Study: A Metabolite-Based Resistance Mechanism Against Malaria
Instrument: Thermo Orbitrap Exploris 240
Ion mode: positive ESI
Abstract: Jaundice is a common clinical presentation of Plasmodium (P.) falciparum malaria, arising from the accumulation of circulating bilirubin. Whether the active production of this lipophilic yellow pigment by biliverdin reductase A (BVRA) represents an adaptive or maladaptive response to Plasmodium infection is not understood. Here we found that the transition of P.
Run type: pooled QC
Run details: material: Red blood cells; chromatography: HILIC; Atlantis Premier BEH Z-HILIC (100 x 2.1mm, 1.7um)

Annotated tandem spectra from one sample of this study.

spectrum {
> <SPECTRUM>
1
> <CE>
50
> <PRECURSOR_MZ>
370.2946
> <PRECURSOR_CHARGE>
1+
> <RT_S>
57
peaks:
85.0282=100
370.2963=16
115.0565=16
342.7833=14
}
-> Composition C21H40NO4+; not identified further. (p = 0.99)

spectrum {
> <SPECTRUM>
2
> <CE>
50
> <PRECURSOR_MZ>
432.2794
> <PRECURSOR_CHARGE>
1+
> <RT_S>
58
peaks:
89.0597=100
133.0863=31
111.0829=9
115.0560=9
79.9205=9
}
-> Composition C18H42NO10+; not identified further. (p = 0.94)

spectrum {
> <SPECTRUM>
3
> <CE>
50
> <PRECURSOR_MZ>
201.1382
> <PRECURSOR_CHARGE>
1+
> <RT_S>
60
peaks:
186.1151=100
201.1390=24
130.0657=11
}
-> Composition C13H17N2+; not identified further. (p = 0.99)

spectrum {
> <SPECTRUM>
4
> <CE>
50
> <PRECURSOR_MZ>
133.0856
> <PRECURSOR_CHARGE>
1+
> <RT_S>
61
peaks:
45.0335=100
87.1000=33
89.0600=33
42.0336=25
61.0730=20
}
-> Composition C6H13O3+; not identified further. May be an in-source fragment. (p = 1.00)

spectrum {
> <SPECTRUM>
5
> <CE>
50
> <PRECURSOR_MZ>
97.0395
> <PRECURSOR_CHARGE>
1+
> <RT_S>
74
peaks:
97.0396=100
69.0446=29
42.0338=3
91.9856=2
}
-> C4H5N2O+; most likely C4H4N2O as [M+H]+. No structure assigned. (p = 0.98).
Structure candidates for C4H4N2O [M+H]+, most likely first: 1H-imidazole-5-carbaldehyde, O=Cc1cnc[nH]1 (0.49); other (0.51)

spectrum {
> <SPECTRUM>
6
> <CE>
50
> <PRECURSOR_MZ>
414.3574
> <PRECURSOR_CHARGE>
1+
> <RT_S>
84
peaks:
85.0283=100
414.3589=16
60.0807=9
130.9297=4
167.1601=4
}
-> Composition C24H48NO4+; not identified further. Likely class: Fatty Acyls. (p = 0.97)

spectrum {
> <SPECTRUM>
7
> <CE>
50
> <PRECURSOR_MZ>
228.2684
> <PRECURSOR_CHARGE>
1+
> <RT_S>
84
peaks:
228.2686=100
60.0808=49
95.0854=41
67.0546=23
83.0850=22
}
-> Composition C15H34N+; not identified further. (p = 1.00)

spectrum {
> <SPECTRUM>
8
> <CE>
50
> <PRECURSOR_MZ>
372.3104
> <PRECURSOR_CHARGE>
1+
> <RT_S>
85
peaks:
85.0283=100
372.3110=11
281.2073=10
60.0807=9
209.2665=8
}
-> Composition C21H42NO4+; not identified further. Likely class: Fatty Acyls. (p = 0.95)

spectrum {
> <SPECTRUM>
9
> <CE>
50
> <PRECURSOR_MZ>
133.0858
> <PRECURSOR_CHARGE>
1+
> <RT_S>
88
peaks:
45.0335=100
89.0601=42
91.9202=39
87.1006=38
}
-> Composition C6H13O3+; not identified further. May be an in-source fragment. (p = 1.00)

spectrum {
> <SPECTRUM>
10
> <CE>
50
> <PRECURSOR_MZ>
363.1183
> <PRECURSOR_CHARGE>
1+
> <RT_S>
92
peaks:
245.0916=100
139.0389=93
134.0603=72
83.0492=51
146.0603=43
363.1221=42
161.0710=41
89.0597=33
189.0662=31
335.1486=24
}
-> C17H19N2O7+ fits the precursor and fragments; [M+H]+ of C17H18N2O7. Structure not assigned.

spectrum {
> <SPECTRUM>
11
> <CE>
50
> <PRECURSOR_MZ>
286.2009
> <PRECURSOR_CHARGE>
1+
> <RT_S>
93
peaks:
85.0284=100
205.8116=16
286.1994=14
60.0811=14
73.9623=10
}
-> Composition C15H28NO4+; not identified further. Likely class: Fatty Acyls. (p = 0.90)

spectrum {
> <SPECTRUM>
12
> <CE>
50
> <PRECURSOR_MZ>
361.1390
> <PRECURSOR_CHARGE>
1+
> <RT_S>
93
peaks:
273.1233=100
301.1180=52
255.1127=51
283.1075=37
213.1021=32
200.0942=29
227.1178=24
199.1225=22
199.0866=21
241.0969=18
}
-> C18H21N2O6+; most likely C18H20N2O6 as [M+H]+. No structure assigned. (p = 0.93).
Structure candidates for C18H20N2O6 [M+H]+, most likely first: CC1=C(CCC(=O)O)C(=Cc2[nH]c(C=O)c(C)c2CCC(=O)O)NC1=O (in silico) (0.09); Cc1c(-c2[nH]c(C=O)c(CCC(=O)O)c2C)[nH]c(C=O)c1CCC(=O)O (in silico) (0.03); Cc1c(C=O)[nH]c(-c2[nH]c(C=O)c(C)c2CCC(=O)O)c1CCC(=O)O (in silico) (0.03); other (0.85)
